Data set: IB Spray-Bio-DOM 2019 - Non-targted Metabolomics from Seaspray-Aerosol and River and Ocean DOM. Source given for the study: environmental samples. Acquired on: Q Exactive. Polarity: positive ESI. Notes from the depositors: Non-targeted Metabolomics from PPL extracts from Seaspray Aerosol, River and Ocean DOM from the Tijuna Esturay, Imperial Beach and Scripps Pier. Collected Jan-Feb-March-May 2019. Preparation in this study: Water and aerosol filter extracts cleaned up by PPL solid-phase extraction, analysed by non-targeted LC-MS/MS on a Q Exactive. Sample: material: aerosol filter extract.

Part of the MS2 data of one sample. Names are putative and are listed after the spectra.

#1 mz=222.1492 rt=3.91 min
mz:222.149 ab:100 = precursor; mz:204.139 ab:65 = C13H18NO+; mz:138.091 ab:10 = C8H12NO+; mz:176.144 ab:9 = C12H18N+; mz:204.103 ab:8; mz:180.102 ab:5 = C10H14NO2+; mz:95.086 ab:3 = C7H11+; mz:163.076 ab:3 = C10H11O2+; mz:106.065 ab:3 = C7H8N+; mz:107.086 ab:3 = C8H11+; mz:88.076 ab:3; mz:181.086 ab:2; mz:152.107 ab:2; mz:120.081 ab:2; mz:81.070 ab:2; mz:93.057 ab:2
#2 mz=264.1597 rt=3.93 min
mz:264.159 ab:100 = precursor; mz:194.081 ab:27 = C10H12NO3+; mz:246.113 ab:17; mz:99.044 ab:6 = C5H7O2+; mz:222.149 ab:5 = C13H20NO2+; mz:138.091 ab:5 = C8H12NO+; mz:112.076 ab:5 = C6H10NO+; mz:204.139 ab:4 = C13H18NO+; mz:95.049 ab:2 = C6H7O+; mz:229.107 ab:2; mz:246.148 ab:2 = C15H20NO2+; mz:111.044 ab:2 = C6H7O2+; mz:101.060 ab:1 = C5H9O2+; mz:176.070 ab:1 = C10H10NO2+; mz:193.073 ab:1; mz:151.075 ab:1 = C9H11O2+; mz:178.050 ab:1 = C9H8NO3+; mz:125.060 ab:1 = C7H9O2+; mz:246.183 ab:1; mz:123.081 ab:1; mz:81.070 ab:1; mz:113.060 ab:1
#3 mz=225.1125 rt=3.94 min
mz:207.102 ab:100 = C12H15O3+; mz:165.091 ab:90 = C10H13O2+; mz:149.060 ab:57 = C9H9O2+; mz:107.049 ab:57 = C7H7O+; mz:161.096 ab:48 = C11H13O+; mz:225.110 ab:44 = precursor; mz:121.065 ab:39 = C8H9O+; mz:179.107 ab:38 = C11H15O2+; mz:95.049 ab:32 = C6H7O+; mz:189.091 ab:30 = C12H13O2+; mz:119.086 ab:28 = C9H11+; mz:207.121 ab:27; mz:147.081 ab:24 = C10H11O+; mz:167.070 ab:22 = C9H11O3+; mz:99.044 ab:21 = C5H7O2+; mz:109.065 ab:19 = C7H9O+; mz:123.080 ab:18; mz:137.096 ab:17 = C9H13O+; mz:133.101 ab:16; mz:105.070 ab:14 = C8H9+; mz:111.044 ab:14 = C6H7O2+; mz:125.060 ab:13 = C7H9O2+
#4 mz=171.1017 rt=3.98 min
mz:107.086 ab:100 = C8H11+; mz:153.091 ab:91 = C9H13O2+; mz:125.096 ab:83 = C8H13O+; mz:171.101 ab:75 = precursor; mz:111.080 ab:73 = C7H11O+; mz:97.065 ab:44 = C6H9O+; mz:93.070 ab:42 = C7H9+; mz:79.054 ab:32 = C6H7+; mz:81.070 ab:31 = C6H9+; mz:135.080 ab:27 = C9H11O+; mz:153.127 ab:24; mz:135.117 ab:22; mz:141.127 ab:20; mz:109.065 ab:20 = C7H9O+; mz:111.044 ab:18 = C6H7O2+; mz:95.049 ab:17 = C6H7O+; mz:83.086 ab:17 = C6H11+; mz:113.060 ab:15 = C6H9O2+; mz:109.101 ab:14 = C8H13+; mz:83.049 ab:10 = C5H7O+; mz:125.060 ab:9 = C7H9O2+; mz:129.091 ab:9 = C7H13O2+
#5 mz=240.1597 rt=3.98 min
mz:240.160 ab:100 = precursor; mz:136.076 ab:40 = C8H10NO+; mz:222.149 ab:30 = C13H20NO2+; mz:194.118 ab:19 = C11H16NO2+; mz:152.107 ab:6 = C9H14NO+; mz:222.114 ab:6; mz:112.112 ab:5 = C7H14N+; mz:194.154 ab:5 = C12H20NO+; mz:108.081 ab:4 = C7H10N+; mz:81.070 ab:4 = C6H9+; mz:199.097 ab:4; mz:180.101 ab:4; mz:107.086 ab:4 = C8H11+; mz:181.086 ab:4 = C10H13O3+; mz:109.101 ab:4 = C8H13+; mz:168.139 ab:4 = C10H18NO+; mz:182.118 ab:3 = C10H16NO2+; mz:86.060 ab:3 = C4H8NO+; mz:204.138 ab:3 = C13H18NO+; mz:222.182 ab:3; mz:124.076 ab:3 = C7H10NO+; mz:123.081 ab:3
#6 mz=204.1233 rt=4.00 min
mz:123.081 ab:100; mz:187.097 ab:83 = C9H15O4+; mz:141.091 ab:38 = C8H13O2+; mz:169.086 ab:34 = C9H13O3+; mz:151.075 ab:30 = C9H11O2+; mz:95.086 ab:21 = C7H11+; mz:81.070 ab:18 = C6H9+; mz:105.070 ab:7 = C8H9+; mz:79.054 ab:7 = C6H7+
#7 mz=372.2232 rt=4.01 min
mz:89.060 ab:100 = C4H9O2+; mz:133.086 ab:80; mz:327.202 ab:39 = C14H31O8+; mz:177.113 ab:20 = C8H17O4+; mz:117.055 ab:17 = C5H9O3+; mz:355.197 ab:14 = C15H31O9+; mz:103.075 ab:10 = C5H11O2+; mz:103.039 ab:8 = C4H7O3+; mz:87.044 ab:7 = C4H7O2+; mz:205.107 ab:4; mz:99.044 ab:4 = C5H7O2+; mz:147.102 ab:4; mz:161.081 ab:4; mz:239.149 ab:4; mz:221.139 ab:4
#8 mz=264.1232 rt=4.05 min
mz:264.124 ab:100 = precursor; mz:194.081 ab:74 = C10H12NO3+; mz:246.113 ab:46 = C14H16NO3+; mz:222.149 ab:11; mz:138.091 ab:10 = C8H12NO+; mz:204.138 ab:8; mz:95.049 ab:6 = C6H7O+; mz:193.073 ab:4; mz:112.076 ab:4 = C6H10NO+; mz:176.071 ab:4 = C10H10NO2+; mz:229.107 ab:4; mz:178.050 ab:3 = C9H8NO3+; mz:99.044 ab:2; mz:246.148 ab:2; mz:101.060 ab:2
#9 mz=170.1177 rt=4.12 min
mz:170.117 ab:100 = precursor; mz:125.096 ab:25 = C8H13O+; mz:107.086 ab:25 = C8H11+; mz:97.101 ab:24 = C7H13+; mz:83.086 ab:16 = C6H11+; mz:124.112 ab:15 = C8H14N+; mz:109.065 ab:12 = C7H9O+; mz:135.081 ab:11 = C9H11O+; mz:79.054 ab:10 = C6H7+; mz:142.123 ab:9 = C8H16NO+; mz:152.106 ab:8 = C9H14NO+; mz:86.060 ab:8 = C4H8NO+; mz:153.091 ab:7 = C9H13O2+; mz:93.070 ab:6 = C7H9+; mz:110.068 ab:5; mz:124.084 ab:5; mz:81.070 ab:5 = C6H9+; mz:152.080 ab:5; mz:109.101 ab:4 = C8H13+; mz:111.044 ab:4 = C6H7O2+; mz:100.112 ab:4 = C6H14N+; mz:96.089 ab:4
#10 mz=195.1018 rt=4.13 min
mz:149.096 ab:100 = C10H13O+; mz:135.081 ab:73 = C9H11O+; mz:107.086 ab:64 = C8H11+; mz:177.091 ab:61 = C11H13O2+; mz:195.102 ab:60 = precursor; mz:93.070 ab:55 = C7H9+; mz:131.086 ab:39 = C10H11+; mz:153.091 ab:38 = C9H13O2+; mz:121.065 ab:37 = C8H9O+; mz:177.127 ab:35; mz:121.101 ab:34; mz:135.117 ab:31; mz:127.112 ab:29; mz:149.060 ab:29 = C9H9O2+; mz:137.060 ab:28 = C8H9O2+; mz:109.065 ab:27 = C7H9O+; mz:95.049 ab:24 = C6H7O+; mz:99.081 ab:23 = C6H11O+; mz:99.044 ab:23 = C5H7O2+; mz:79.054 ab:23 = C6H7+; mz:91.054 ab:22 = C7H7+; mz:159.117 ab:22
#11 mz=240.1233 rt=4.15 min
mz:136.076 ab:100 = C8H10NO+; mz:194.118 ab:42 = C11H16NO2+; mz:240.123 ab:26 = precursor; mz:222.112 ab:7 = C12H16NO3+; mz:168.138 ab:7 = C10H18NO+; mz:182.154 ab:6; mz:114.055 ab:6 = C5H8NO2+; mz:124.076 ab:6 = C7H10NO+; mz:108.081 ab:5 = C7H10N+; mz:199.096 ab:5 = C10H15O4+; mz:212.128 ab:5 = C11H18NO3+; mz:109.065 ab:4 = C7H9O+; mz:86.060 ab:4; mz:153.091 ab:4; mz:222.148 ab:4; mz:166.122 ab:4; mz:137.060 ab:4; mz:180.100 ab:3
#12 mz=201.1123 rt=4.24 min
mz:123.081 ab:100; mz:183.102 ab:76 = C10H15O3+; mz:151.076 ab:70 = C9H11O2+; mz:99.044 ab:48 = C5H7O2+; mz:165.091 ab:46 = C10H13O2+; mz:95.086 ab:37 = C7H11+; mz:141.091 ab:33 = C8H13O2+; mz:137.096 ab:26 = C9H13O+; mz:155.107 ab:26 = C9H15O2+; mz:105.070 ab:18 = C8H9+; mz:119.086 ab:17 = C9H11+; mz:81.070 ab:13 = C6H9+; mz:109.101 ab:12 = C8H13+; mz:109.065 ab:9 = C7H9O+; mz:95.049 ab:8 = C6H7O+; mz:93.070 ab:8 = C7H9+; mz:97.065 ab:7 = C6H9O+; mz:107.086 ab:7 = C8H11+; mz:155.071 ab:7 = C8H11O3+; mz:113.060 ab:6 = C6H9O2+; mz:83.049 ab:6 = C5H7O+; mz:141.055 ab:6 = C7H9O3+
#13 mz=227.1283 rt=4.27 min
mz:209.118 ab:100 = C12H17O3+; mz:227.127 ab:96 = precursor; mz:191.107 ab:83 = C12H15O2+; mz:99.044 ab:83 = C5H7O2+; mz:181.122 ab:74 = C11H17O2+; mz:163.112 ab:67 = C11H15O+; mz:111.044 ab:63 = C6H7O2+; mz:121.101 ab:57; mz:149.096 ab:57 = C10H13O+; mz:107.086 ab:51 = C8H11+; mz:95.049 ab:50 = C6H7O+; mz:167.070 ab:47 = C9H11O3+; mz:109.065 ab:43 = C7H9O+; mz:93.070 ab:43 = C7H9+; mz:145.101 ab:41 = C11H13+; mz:181.086 ab:39 = C10H13O3+; mz:163.076 ab:37 = C10H11O2+; mz:123.081 ab:36; mz:167.107 ab:35 = C10H15O2+; mz:135.081 ab:35 = C9H11O+; mz:209.082 ab:34; mz:81.070 ab:32 = C6H9+
#14 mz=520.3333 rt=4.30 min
mz:89.060 ab:100 = C4H9O2+ (piece *CCOCCO); mz:133.086 ab:73; mz:177.112 ab:21 = C8H17O4+ (piece *CCOCCOCCOCCO); mz:503.307 ab:11 = C22H47O12+; mz:87.044 ab:9 = C4H7O2+; mz:221.139 ab:3 = C10H21O5+ (piece *CCOCCOCCOCCOCCO); mz:131.070 ab:3 = C6H11O3+
#15 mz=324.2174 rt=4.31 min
mz:306.207 ab:100 = C18H28NO3+; mz:324.217 ab:79 = precursor; mz:264.196 ab:12 = C16H26NO2+; mz:288.196 ab:7 = C18H26NO2+; mz:263.188 ab:6; mz:231.138 ab:5 = C15H19O2+; mz:86.061 ab:5
#16 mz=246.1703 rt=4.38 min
mz:228.160 ab:100 = C12H22NO3+; mz:210.149 ab:33 = C12H20NO2+; mz:76.076 ab:19 = C3H10NO+; mz:125.096 ab:7 = C8H13O+; mz:170.118 ab:7 = C9H16NO2+; mz:97.101 ab:7 = C7H13+; mz:246.170 ab:4 = precursor; mz:211.097 ab:4; mz:107.086 ab:3
#17 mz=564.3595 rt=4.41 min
mz:89.060 ab:100 = C4H9O2+ (piece *CCOCCO); mz:133.086 ab:64; mz:177.112 ab:18 = C8H17O4+ (piece *CCOCCOCCOCCO); mz:87.044 ab:10 = C4H7O2+; mz:547.333 ab:8 = C24H51O13+; mz:131.070 ab:4 = C6H11O3+
#18 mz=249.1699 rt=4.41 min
mz:115.076 ab:100 = C6H11O2+; mz:97.065 ab:29 = C6H9O+; mz:75.044 ab:21 = C3H7O2+; mz:117.091 ab:13 = C6H13O2+; mz:133.086 ab:5; mz:87.081 ab:4
#19 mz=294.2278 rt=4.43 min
mz:115.076 ab:100 = C6H11O2+; mz:231.159 ab:25 = C12H23O4+; mz:97.065 ab:16 = C6H9O+; mz:88.076 ab:12; mz:249.170 ab:12 = C12H25O5+; mz:117.091 ab:9 = C6H13O2+; mz:173.118 ab:7; mz:276.197 ab:6; mz:120.081 ab:6; mz:222.149 ab:6; mz:99.044 ab:5 = C5H7O2+; mz:75.044 ab:5 = C3H7O2+; mz:234.149 ab:4; mz:113.060 ab:4 = C6H9O2+; mz:276.233 ab:4; mz:133.086 ab:4; mz:276.160 ab:3; mz:240.150 ab:3
#20 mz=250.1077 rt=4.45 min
mz:250.107 ab:100 = precursor; mz:180.066 ab:94 = C9H10NO3+; mz:232.097 ab:40 = C13H14NO3+; mz:115.075 ab:17 = C6H11O2+; mz:116.079 ab:14; mz:162.055 ab:7 = C9H8NO2+; mz:97.065 ab:5 = C6H9O+; mz:127.076 ab:5 = C7H11O2+; mz:155.070 ab:4 = C8H11O3+; mz:232.169 ab:4; mz:75.044 ab:4 = C3H7O2+; mz:98.068 ab:4; mz:117.091 ab:3; mz:173.081 ab:3; mz:159.065 ab:3

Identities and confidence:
1 (222.1492): The ion is C13H20NO2+.
2 (264.1597): The ion is C15H22NO3+.
3 (225.1125): The ion is C12H17O4+.
4 (171.1017): The ion is C9H15O3+.
5 (240.1597): Likely formula C13H21NO3 ([M+H]+, ion C13H22NO3+).
Chance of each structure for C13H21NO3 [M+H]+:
isoetharine, CCC(NC(C)C)C(O)c1ccc(O)c(O)c1 16%
Alstoniaphylline B, CC1OCC2C(CC3C(=O)CC2N3C)C1CO 4%
something else 80%
6 (204.1233): The ion is C9H18NO4+.
7 (372.2232): Likely formula C15H30O9 ([M+NH4]+, ion C15H34NO9+). Likely class: Carboxylic acids and derivatives.
Chance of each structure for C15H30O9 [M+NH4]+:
O=C(O)CCOCCOCCOCCOCCOCCOCCO 43%
COC(=O)COCCOCCOCCOCCOCCOCCO 9%
something else 48%
8 (264.1232): Likely formula C14H17NO4 ([M+H]+, ion C14H18NO4+).
Chance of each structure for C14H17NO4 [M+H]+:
N-(7-acetyl-2,3-dihydro-1,4-benzodioxin-6-yl)butanamide, CCCC(=O)Nc1cc2c(cc1C(C)=O)OCCO2 10%
something else 90%
9 (170.1177): The ion is C9H16NO2+.
Chance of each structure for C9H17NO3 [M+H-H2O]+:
9-amino-9-oxononanoic acid, NC(=O)CCCCCCCC(=O)O 10%
something else 90%
10 (195.1018): The ion is C11H15O3+.
11 (240.1233): Likely formula C12H17NO4 ([M+H]+, ion C12H18NO4+).
12 (201.1123): Likely formula C10H16O4 ([M+H]+, ion C10H17O4+).
13 (227.1283): Likely formula C12H18O4 ([M+H]+, ion C12H19O4+).
14 (520.3333): undecaethylene glycol, C22H46O12, [M+NH4]+, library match (level 2). SMILES C(COCCOCCO)OCCOCCOCCOCCOCCOCCOCCOCCO Regioisomers cannot be ruled out by MS2. Belongs to Organic oxygen compounds / Organooxygen compounds.
15 (324.2174): Likely formula C18H29NO4 ([M+H]+, ion C18H30NO4+).
Chance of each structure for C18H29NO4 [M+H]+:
CCC(O)c1ccc(OCC(O)CN2CCCCC2)c(OC)c1 12%
something else 88%
16 (246.1703): The ion is C12H24NO4+. Likely class: Fatty Acyls.
17 (564.3595): C24H50O13, seen as [M+NH4]+. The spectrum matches dodecaethylene glycol, OCCOCCOCCOCCOCCOCCOCCOCCOCCOCCOCCOCCO (MSI level 2).
18 (249.1699): Likely formula C12H24O5 ([M+H]+, ion C12H25O5+).
19 (294.2278): Likely formula C14H28O5 ([M+NH4]+, ion C14H32NO5+).
20 (250.1077): The ion is C13H16NO4+.
